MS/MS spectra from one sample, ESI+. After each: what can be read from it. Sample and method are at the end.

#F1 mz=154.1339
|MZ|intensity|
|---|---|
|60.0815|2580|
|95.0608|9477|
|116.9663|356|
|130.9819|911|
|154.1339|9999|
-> Composition C8H16N3+; not identified further. Possibly formed in the source. Elutes at 1.0 min.
Annotated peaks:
  60.0815 C3H10N+ (C5H6N2 lost)
  95.0608 C5H7N2+ (C3H9N lost)
  154.1339 C8H16N3+ (precursor)

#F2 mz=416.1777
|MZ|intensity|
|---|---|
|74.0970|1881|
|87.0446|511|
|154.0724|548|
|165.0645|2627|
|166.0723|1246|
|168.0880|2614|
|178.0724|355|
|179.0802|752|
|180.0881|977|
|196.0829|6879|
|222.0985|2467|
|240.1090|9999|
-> Likely formula C16H25N5O8 ([M+H]+, ion C16H26N5O8+). Elutes at 1.0 min.
Annotated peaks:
  74.0970 C4H12N+
  87.0446 C4H7O2+

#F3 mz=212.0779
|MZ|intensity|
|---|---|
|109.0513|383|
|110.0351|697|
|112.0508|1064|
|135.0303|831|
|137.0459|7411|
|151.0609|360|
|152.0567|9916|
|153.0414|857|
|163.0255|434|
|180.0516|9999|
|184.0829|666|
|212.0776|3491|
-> Likely formula C7H9N5O3 ([M+H]+, ion C7H10N5O3+). Elutes at 1.2 min.
Annotated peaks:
  110.0351 C4H4N3O+ (C3H6N2O2 lost)
  112.0508 C4H6N3O+ (C3H4N2O2 lost)
  135.0303 C5H3N4O+ (C2H7NO2 lost)
  137.0459 C5H5N4O+ (C2H5NO2 lost)
  152.0567 C5H6N5O+ (C2H4O2 lost)
  153.0414 C5H5N4O2+ (C2H5NO lost)
  180.0516 C6H6N5O2+ (CH4O lost)
  184.0829 C6H10N5O2+ (CO lost)
  212.0776 C7H10N5O3+ (precursor)

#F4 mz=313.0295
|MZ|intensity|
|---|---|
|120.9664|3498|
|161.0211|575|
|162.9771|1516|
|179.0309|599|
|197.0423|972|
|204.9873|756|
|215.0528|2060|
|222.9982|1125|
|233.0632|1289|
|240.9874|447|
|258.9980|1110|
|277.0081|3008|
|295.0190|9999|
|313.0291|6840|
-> Likely formula C7H15O10P ([M+Na]+, ion C7H15NaO10P+). Class: Organooxygen compounds. Elutes at 1.0 min.
Annotated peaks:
  162.9771 C2H5NaO5P+ (C5H10O5 lost)
  204.9873 C4H7NaO6P+ (C3H8O4 lost)
  215.0528 C7H12NaO6+ (H3PO4 lost)
  222.9982 C4H9NaO7P+ (C3H6O3 lost)
  233.0632 C7H14NaO7+ (HPO3 lost)
  295.0190 C7H13NaO9P+ (H2O lost)
  313.0291 C7H15NaO10P+ (precursor)
Ranked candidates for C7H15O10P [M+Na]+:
  Sedoheptulose 7-phosphate, O=C(CO)C(O)C(O)C(O)C(O)COP(=O)(O)O 35%
  O=P(O)(O)OCC1OC(O)(CO)C(O)C(O)C1O 10%
  O=P(O)(O)OC1C(O)OC(C(O)CO)C(O)C1O 4%
  not listed 51%

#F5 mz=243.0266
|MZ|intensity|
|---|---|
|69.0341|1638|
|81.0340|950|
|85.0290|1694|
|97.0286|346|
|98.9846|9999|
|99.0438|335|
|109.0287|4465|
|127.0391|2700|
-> Composition C6H12O8P+; not identified further. Elutes at 1.1 min.
Annotated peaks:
  69.0341 C4H5O+ (C2H7O7P lost)
  81.0340 C5H5O+ (CH7O7P lost)
  85.0290 C4H5O2+ (C2H7O6P lost)
  98.9846 H4O4P+ (C6H8O4 lost)
  109.0287 C6H5O2+ (H7O6P lost)
  127.0391 C6H7O3+ (H5O5P lost)

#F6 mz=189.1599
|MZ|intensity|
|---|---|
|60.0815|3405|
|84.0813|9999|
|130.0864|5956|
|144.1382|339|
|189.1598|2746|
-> Composition C9H21N2O2+; not identified further. Class: Carboxylic acids and derivatives. Elutes at 0.8 min.
Annotated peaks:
  60.0815 C3H10N+ (C6H11NO2 lost)
  84.0813 C5H10N+ (C4H11NO2 lost)
  130.0864 C6H12NO2+ (C3H9N lost)
  189.1598 C9H21N2O2+ (precursor)

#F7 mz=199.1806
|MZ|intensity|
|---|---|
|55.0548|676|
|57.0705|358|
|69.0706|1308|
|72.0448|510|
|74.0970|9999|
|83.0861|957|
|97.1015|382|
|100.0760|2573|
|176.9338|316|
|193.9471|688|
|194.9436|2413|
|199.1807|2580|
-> Likely formula C11H22N2O ([M+H]+, ion C11H23N2O+). Elutes at 0.5 min.
Annotated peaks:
  55.0548 C4H7+ (C7H16N2O lost)
  69.0706 C5H9+ (C6H14N2O lost)
  72.0448 C3H6NO+ (C8H17N lost)
  74.0970 C4H12N+ (C7H11NO lost)
  83.0861 C6H11+ (C5H12N2O lost)
  100.0760 C5H10NO+ (C6H13N lost)
  199.1807 C11H23N2O+ (precursor)
Ranked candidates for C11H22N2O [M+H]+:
  3-cyclohexyl-1,1-diethylurea, CCN(CC)C(=O)NC1CCCCC1 20%
  not listed 80%

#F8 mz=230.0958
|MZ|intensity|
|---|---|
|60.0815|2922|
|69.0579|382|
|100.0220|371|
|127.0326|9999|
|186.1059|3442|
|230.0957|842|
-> C9H15N3O2S, seen as [M+H]+. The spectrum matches Ergothioneine, C[N+](C)(C)C(Cc1c[nH]c(=S)[nH]1)C(=O)[O-] (MSI level 2). Elutes at 0.9 min.
Annotated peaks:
  60.0815 C3H10N+ protonated trimethylamine
  100.0220 C4H6NS+ (C5H10N2O2 lost)
  127.0326 C5H7N2S+ (C4H9NO2 lost)
  186.1059 C8H16N3S+ (CO2 lost)
  230.0957 C9H16N3O2S+ (precursor)

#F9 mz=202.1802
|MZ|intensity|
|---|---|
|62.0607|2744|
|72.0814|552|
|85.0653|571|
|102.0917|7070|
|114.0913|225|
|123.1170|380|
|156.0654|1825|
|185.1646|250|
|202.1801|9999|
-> [M+H]+, C11H23NO2, CC1(C)CC(O)CC(C)(C)N1CCO, 4-Hydroxy-1-(2-hydroxyethyl)-2,2,6,6-tetramethylpiperidine [level 2]. Elutes at 1.0 min.
Annotated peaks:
  62.0607 C2H8NO+ (C9H16O lost)
  85.0653 C5H9O+ (C6H15NO lost)
  102.0917 C5H12NO+ (C6H12O lost)
  123.1170 C9H15+ (C2H9NO2 lost)
  202.1801 C11H24NO2+ (precursor)

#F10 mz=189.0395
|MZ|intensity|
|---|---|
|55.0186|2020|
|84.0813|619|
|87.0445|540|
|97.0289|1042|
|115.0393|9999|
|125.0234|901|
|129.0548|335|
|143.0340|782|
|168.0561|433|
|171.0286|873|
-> Composition C7H9O6+; not identified further. Elutes at 1.2 min.
Annotated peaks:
  55.0186 C3H3O+ (C4H6O5 lost)
  87.0445 C4H7O2+ (C3H2O4 lost)
  97.0289 C5H5O2+ (C2H4O4 lost)
  115.0393 C5H7O3+ (C2H2O3 lost)
  125.0234 C6H5O3+ (CH2O2 + H2O lost)
  143.0340 C6H7O4+ (CH2O2 lost)
  171.0286 C7H7O5+ (H2O lost)
Ranked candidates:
  Homocitric acid, O=C(O)CCC(O)(CC(=O)O)C(=O)O as [M+H-H2O]+ 25%
  Homoisocitric acid, O=C(O)CCC(C(=O)O)C(O)C(=O)O as [M+H-H2O]+ 8%
  2,3-dioxoheptanedioic acid, O=C(O)CCCC(=O)C(=O)C(=O)O as [M+H]+ 7%
  2,6-dioxoheptanedioic acid, O=C(O)C(=O)CCCC(=O)C(=O)O as [M+H]+ 5%
  not listed 55%

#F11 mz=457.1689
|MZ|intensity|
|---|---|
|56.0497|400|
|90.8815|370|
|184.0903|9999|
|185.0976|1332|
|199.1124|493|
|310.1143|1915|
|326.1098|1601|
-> No annotation. Elutes at 1.1 min.

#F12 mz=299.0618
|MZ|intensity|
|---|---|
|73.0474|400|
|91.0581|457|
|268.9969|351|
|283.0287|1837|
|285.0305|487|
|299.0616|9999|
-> Not annotated. Elutes at 0.4 min.

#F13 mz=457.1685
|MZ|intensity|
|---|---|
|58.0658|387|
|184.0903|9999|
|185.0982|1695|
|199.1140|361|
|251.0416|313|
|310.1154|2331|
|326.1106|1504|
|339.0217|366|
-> Unassigned. Elutes at 1.0 min.

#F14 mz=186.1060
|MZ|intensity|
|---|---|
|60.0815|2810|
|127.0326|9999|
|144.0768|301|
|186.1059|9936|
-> Composition C8H16N3S+; not identified further. Possibly formed in the source. Elutes at 1.0 min.
Annotated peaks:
  60.0815 C3H10N+ (C5H6N2S lost)
  127.0326 C5H7N2S+ (C3H9N lost)
  186.1059 C8H16N3S+ (precursor)

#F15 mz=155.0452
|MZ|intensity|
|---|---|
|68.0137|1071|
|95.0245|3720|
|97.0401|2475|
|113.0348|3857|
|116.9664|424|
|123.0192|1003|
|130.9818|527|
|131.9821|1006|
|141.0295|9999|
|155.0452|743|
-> Likely formula C6H6N2O3 ([M+H]+, ion C6H7N2O3+). Elutes at 1.3 min.
Annotated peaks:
  68.0137 C3H2NO+ (C3H5NO2 lost)
  95.0245 C4H3N2O+ (C2H4O2 lost)
  97.0401 C4H5N2O+ (C2H2O2 lost)
  113.0348 C4H5N2O2+ (C2H2O lost)
  123.0192 C5H3N2O2+ (CH4O lost)
  141.0295 C5H5N2O3+ (CH2 lost)
  155.0452 C6H7N2O3+ (precursor)
Ranked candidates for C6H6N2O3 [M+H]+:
  methyl 2-oxo-1H-pyrazine-3-carboxylate, COC(=O)c1ncc[nH]c1=O 47%
  methyl 5-hydroxypyrimidine-2-carboxylate, COC(=O)c1ncc(O)cn1 3%
  not listed 50%

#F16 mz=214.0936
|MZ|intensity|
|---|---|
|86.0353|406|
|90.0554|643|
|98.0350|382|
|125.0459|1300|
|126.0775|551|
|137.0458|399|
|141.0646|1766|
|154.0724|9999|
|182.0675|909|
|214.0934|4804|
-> Likely formula C7H11N5O3 ([M+H]+, ion C7H12N5O3+). Elutes at 1.3 min.
Annotated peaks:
  90.0554 C3H8NO2+ (C4H4N4O lost)
  125.0459 C4H5N4O+ (C3H7NO2 lost)
  154.0724 C5H8N5O+ (C2H4O2 lost)
  182.0675 C6H8N5O2+ (CH4O lost)
  214.0934 C7H12N5O3+ (precursor)
Ranked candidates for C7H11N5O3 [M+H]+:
  COC(=O)CNc1nc(N)[nH]c(=O)c1N (in silico) 18%
  not listed 82%

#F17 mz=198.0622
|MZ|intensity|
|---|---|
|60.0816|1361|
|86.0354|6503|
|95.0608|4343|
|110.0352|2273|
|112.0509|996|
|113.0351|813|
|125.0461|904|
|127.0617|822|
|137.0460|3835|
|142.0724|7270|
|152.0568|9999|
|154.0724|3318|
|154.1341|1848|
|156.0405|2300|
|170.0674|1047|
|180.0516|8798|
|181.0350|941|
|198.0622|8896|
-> Likely formula C6H7N5O3 ([M+H]+, ion C6H8N5O3+). Elutes at 1.2 min.
Annotated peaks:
  95.0608 C5H7N2+ (CHN3O3 lost)
  110.0352 C4H4N3O+ (C2H4N2O2 lost)
  112.0509 C4H6N3O+ (C2H2N2O2 lost)
  113.0351 C4H5N2O2+ (C2H3N3O lost)
  125.0461 C4H5N4O+ (C2H3NO2 lost)
  127.0617 C4H7N4O+ (C2HNO2 lost)
  137.0460 C5H5N4O+ (CH3NO2 lost)
  152.0568 C5H6N5O+ (CH2O2 lost)
  154.0724 C5H8N5O+ (CO2 lost)
  156.0405 C5H6N3O3+ (CH2N2 lost)
  170.0674 C5H8N5O2+ (CO lost)
  180.0516 C6H6N5O2+ (H2O lost)
  198.0622 C6H8N5O3+ (precursor)
Ranked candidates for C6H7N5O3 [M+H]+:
  CN1C(=O)NC2=NNC=NC2(O)C1=O 10%
  Nc1nc(=O)c2c([nH]1)NC(O)C(=O)N2 (in silico) 7%
  NC1=NC2=NCC(=O)NC2(O)C(=O)N1 (in silico) 5%
  not listed 78%

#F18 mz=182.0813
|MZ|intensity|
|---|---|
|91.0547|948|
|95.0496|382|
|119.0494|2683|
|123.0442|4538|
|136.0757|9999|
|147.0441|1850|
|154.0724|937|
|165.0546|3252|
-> Putatively Tyrosine (C9H11NO3, [M+H]+): NC(Cc1ccc(O)cc1)C(=O)O. Elutes at 1.2 min.
Annotated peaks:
  91.0547 C7H7+ (C2H5NO3 lost)
  95.0496 C6H7O+ (C3H5NO2 lost)
  119.0494 C8H7O+ (CH5NO2 lost)
  123.0442 C7H7O2+ (C2H5NO lost)
  136.0757 C8H10NO+ (CH2O2 lost)
  147.0441 C9H7O2+ (H2O + NH3 lost)
  165.0546 C9H9O3+ (NH3 lost)

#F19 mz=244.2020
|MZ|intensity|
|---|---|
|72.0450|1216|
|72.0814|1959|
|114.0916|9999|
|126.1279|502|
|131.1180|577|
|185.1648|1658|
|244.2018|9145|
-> Composition C12H26N3O2+; not identified further. Elutes at 0.9 min.
Annotated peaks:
  72.0450 C3H6NO+ (C9H20N2O lost)
  72.0814 C4H10N+ (C8H16N2O2 lost)
  114.0916 C6H12NO+ (C6H14N2O lost)
  126.1279 C8H16N+ (C4H10N2O2 lost)
  131.1180 C6H15N2O+ (C6H11NO lost)
  185.1648 C10H21N2O+ (C2H5NO lost)
  244.2018 C12H26N3O2+ (precursor)

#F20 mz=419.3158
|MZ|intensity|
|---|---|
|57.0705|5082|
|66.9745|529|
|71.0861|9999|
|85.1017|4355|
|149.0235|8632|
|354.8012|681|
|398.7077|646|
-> Best formula C26H42O4 as [M+H]+; not identified further. Elutes at 0.8 min.
Annotated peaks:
  57.0705 C4H9+
  71.0861 C5H11+
  85.1017 C6H13+
  149.0235 C8H5O3+

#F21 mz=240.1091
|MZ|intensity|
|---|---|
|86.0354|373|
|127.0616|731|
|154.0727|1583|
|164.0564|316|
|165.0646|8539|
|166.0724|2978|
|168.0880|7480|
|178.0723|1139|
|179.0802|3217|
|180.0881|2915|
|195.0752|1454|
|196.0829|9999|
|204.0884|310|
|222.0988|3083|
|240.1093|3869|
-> Neutral formula C9H13N5O3 ([M+H]+); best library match Dihydrobiopterin, SMILES C1(C(O)C(C)O)=Nc2c([nH]c(N)nc2=O)NC1. Elutes at 1.2 min.
Annotated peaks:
  127.0616 C4H7N4O+ (C5H7NO2 lost)
  154.0727 C5H8N5O+ (C4H6O2 lost)
  164.0564 C6H6N5O+ (piece *C1=Nc2c([nH]c(N)nc2=O)NC1)
  165.0646 C6H7N5O+•
  166.0724 C6H8N5O+ (piece *C1=Nc2c([nH]c(N)nc2=O)NC1)
  168.0880 C6H10N5O+ (C3H4O2 lost)
  178.0723 C7H8N5O+ (C2H6O2 lost)
  179.0802 C7H9N5O+•
  180.0881 C7H10N5O+ (C2H4O2 lost)
  195.0752 C7H9N5O2+•
  196.0829 C7H10N5O2+ (C2H4O lost)
  204.0884 C9H10N5O+ (2 H2O lost)
  222.0988 C9H12N5O2+ (H2O lost)
  240.1093 C9H14N5O3+ (precursor)

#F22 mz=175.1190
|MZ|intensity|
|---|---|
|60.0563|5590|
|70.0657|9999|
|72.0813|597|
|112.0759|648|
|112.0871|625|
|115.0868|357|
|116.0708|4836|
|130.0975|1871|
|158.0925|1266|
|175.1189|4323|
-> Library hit: Arginine; C6H14N4O2; [M+H]+; N=C(N)NCCCC(N)C(=O)O. Elutes at 0.9 min.
Annotated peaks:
  70.0657 C4H8N+ (C2H7N3O2 lost)
  72.0813 C4H10N+ (C2H5N3O2 lost)
  112.0871 C5H10N3+ (CH5NO2 lost)
  115.0868 C5H11N2O+ (CH4N2O lost)
  116.0708 C5H10NO2+ (piece *CCCC(N)C(=O)O)
  130.0975 C5H12N3O+ (CH3NO lost)
  158.0925 C6H12N3O2+ (NH3 lost)
  175.1189 C6H15N4O2+ (precursor)

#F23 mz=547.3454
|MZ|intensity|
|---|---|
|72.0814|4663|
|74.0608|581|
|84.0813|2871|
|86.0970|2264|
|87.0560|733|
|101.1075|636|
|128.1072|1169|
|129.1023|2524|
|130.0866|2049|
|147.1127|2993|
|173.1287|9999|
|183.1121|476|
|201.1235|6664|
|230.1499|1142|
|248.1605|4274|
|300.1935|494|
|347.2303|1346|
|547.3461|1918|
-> Likely formula C24H46N6O8 ([M+H]+, ion C24H47N6O8+). Class: Carboxylic acids and derivatives. Elutes at 1.2 min.
Annotated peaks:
  72.0814 C4H10N+
  74.0608 C3H8NO+
  84.0813 C5H10N+
  86.0970 C5H12N+
  87.0560 C3H7N2O+
  101.1075 C5H13N2+
  128.1072 C7H14NO+
  129.1023 C6H13N2O+
  130.0866 C6H12NO2+
  147.1127 C6H15N2O2+
  173.1287 C8H17N2O2+
  201.1235 C9H17N2O3+
  230.1499 C10H20N3O3+
  248.1605 C10H22N3O4+
  300.1935 C14H26N3O4+
  347.2303 C15H31N4O5+
  547.3461 C24H47N6O8+ (precursor)

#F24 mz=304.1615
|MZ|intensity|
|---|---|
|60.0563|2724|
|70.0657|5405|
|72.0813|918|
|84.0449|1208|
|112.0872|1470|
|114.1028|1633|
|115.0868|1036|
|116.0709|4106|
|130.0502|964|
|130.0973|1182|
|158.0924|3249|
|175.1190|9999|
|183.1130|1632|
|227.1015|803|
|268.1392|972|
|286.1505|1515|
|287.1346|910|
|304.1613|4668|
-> Likely formula C11H21N5O5 ([M+H]+, ion C11H22N5O5+). Elutes at 0.9 min.
Annotated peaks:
  70.0657 C4H8N+
  72.0813 C4H10N+
  84.0449 C4H6NO+
  112.0872 C5H10N3+ (C6H12N2O5 lost)
  114.1028 C5H12N3+ (C6H10N2O5 lost)
  115.0868 C5H11N2O+ (C6H11N3O4 lost)
  116.0709 C5H10NO2+ (C6H12N4O3 lost)
  130.0502 C5H8NO3+ (C6H14N4O2 lost)
  130.0973 C5H12N3O+ (C6H10N2O4 lost)
  158.0924 C6H12N3O2+ (C5H10N2O3 lost)
  175.1190 C6H15N4O2+ (C5H7NO3 lost)
  183.1130 C9H15N2O2+ (C2H7N3O3 lost)
  304.1613 C11H22N5O5+ (precursor)
Ranked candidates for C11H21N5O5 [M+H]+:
  gamma-Glutamylarginine, N=C(N)NCCCC(NC(=O)CCC(N)C(=O)O)C(=O)O 45%
  not listed 55%

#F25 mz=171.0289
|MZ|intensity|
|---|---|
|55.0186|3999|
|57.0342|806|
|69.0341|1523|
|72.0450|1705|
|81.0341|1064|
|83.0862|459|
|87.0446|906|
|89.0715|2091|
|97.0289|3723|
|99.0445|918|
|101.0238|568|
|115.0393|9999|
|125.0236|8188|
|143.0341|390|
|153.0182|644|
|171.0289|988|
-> Composition C7H7O5+; not identified further. Elutes at 1.2 min.
Annotated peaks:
  55.0186 C3H3O+ (C4H4O4 lost)
  57.0342 C3H5O+ (C4H2O4 lost)
  69.0341 C4H5O+ (C3H2O4 lost)
  81.0341 C5H5O+ (C2H2O4 lost)
  87.0446 C4H7O2+ (C3O3 lost)
  97.0289 C5H5O2+ (C2H2O3 lost)
  99.0445 C5H7O2+ (C2O3 lost)
  101.0238 C4H5O3+ (C3H2O2 lost)
  115.0393 C5H7O3+ (C2O2 lost)
  125.0236 C6H5O3+ (CH2O2 lost)
  153.0182 C7H5O4+ (H2O lost)
  171.0289 C7H7O5+ (precursor)

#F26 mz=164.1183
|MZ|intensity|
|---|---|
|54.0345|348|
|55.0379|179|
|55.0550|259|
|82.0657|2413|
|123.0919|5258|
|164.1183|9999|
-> Composition C9H14N3+; not identified further. Elutes at 0.1 min.
Annotated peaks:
  54.0345 C3H4N+ (C6H10N2 lost)
  55.0550 C4H7+ (C5H7N3 lost)
  82.0657 C5H8N+ (C4H6N2 lost)
  123.0919 C7H11N2+ (C2H3N lost)
  164.1183 C9H14N3+ (precursor)

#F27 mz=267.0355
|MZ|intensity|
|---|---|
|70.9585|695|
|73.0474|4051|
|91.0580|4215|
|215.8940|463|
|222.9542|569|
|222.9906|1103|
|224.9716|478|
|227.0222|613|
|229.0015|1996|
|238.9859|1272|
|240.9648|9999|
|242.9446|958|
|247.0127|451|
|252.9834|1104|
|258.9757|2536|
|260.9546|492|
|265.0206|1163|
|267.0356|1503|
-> No annotation. Elutes at 0.3 min.

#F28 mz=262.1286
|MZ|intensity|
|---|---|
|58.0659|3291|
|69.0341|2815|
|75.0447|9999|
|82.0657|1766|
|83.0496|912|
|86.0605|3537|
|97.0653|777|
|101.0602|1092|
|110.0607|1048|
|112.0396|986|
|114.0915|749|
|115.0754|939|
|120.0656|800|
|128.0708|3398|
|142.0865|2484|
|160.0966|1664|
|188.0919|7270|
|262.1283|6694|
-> Best ion formula, uncertain: C11H20NO6+. Elutes at 1.2 min.
Annotated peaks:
  58.0659 C3H8N+
  69.0341 C4H5O+ (C7H15NO5 lost)
  75.0447 C3H7O2+ (C8H13NO4 lost)
  82.0657 C5H8N+ (C6H12O6 lost)
  83.0496 C5H7O+ (C6H13NO5 lost)
  86.0605 C4H8NO+ (C7H12O5 lost)
  97.0653 C6H9O+ (C5H11NO5 lost)
  101.0602 C5H9O2+ (C6H11NO4 lost)
  110.0607 C6H8NO+ (C5H12O5 lost)
  112.0396 C5H6NO2+ (C6H14O4 lost)
  114.0915 C6H12NO+ (C5H8O5 lost)
  115.0754 C6H11O2+ (C5H9NO4 lost)
  120.0656 C4H10NO3+ (C7H10O3 lost)
  128.0708 C6H10NO2+ (C5H10O4 lost)
  142.0865 C7H12NO2+ (C4H8O4 lost)
  160.0966 C7H14NO3+ (C4H6O3 lost)
  188.0919 C8H14NO4+ (C3H6O2 lost)
  262.1283 C11H20NO6+ (precursor)

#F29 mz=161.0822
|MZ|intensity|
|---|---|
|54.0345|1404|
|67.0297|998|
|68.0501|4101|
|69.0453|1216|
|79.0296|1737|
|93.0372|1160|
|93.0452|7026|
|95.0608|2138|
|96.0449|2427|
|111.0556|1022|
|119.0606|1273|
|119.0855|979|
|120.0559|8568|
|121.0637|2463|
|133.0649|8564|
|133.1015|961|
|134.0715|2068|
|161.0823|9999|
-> Composition C8H9N4+; not identified further. Elutes at 0.2 min.
Annotated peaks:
  54.0345 C3H4N+ (C5H5N3 lost)
  67.0297 C3H3N2+ (C5H6N2 lost)
  68.0501 C4H6N+ (C4H3N3 lost)
  69.0453 C3H5N2+ (C5H4N2 lost)
  79.0296 C4H3N2+ (C4H6N2 lost)
  93.0452 C5H5N2+ (C3H4N2 lost)
  95.0608 C5H7N2+ (C3H2N2 lost)
  119.0606 C7H7N2+ (CH2N2 lost)
  120.0559 C6H6N3+ (C2H3N lost)
  121.0637 C6H7N3+•
  134.0715 C7H8N3+ (HCN lost)
  161.0823 C8H9N4+ (precursor)

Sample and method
Organism or sample type: Trichormus variabilis ATCC 29413
MS platform: Q Exactive HF
Preparation in this study: Supernatant SPE or methanol-water (4:1) cell pellet extraction; Kinetex C18 micro-flow column, positive ESI, data-dependent MS/MS on Q Exactive HF.
Method: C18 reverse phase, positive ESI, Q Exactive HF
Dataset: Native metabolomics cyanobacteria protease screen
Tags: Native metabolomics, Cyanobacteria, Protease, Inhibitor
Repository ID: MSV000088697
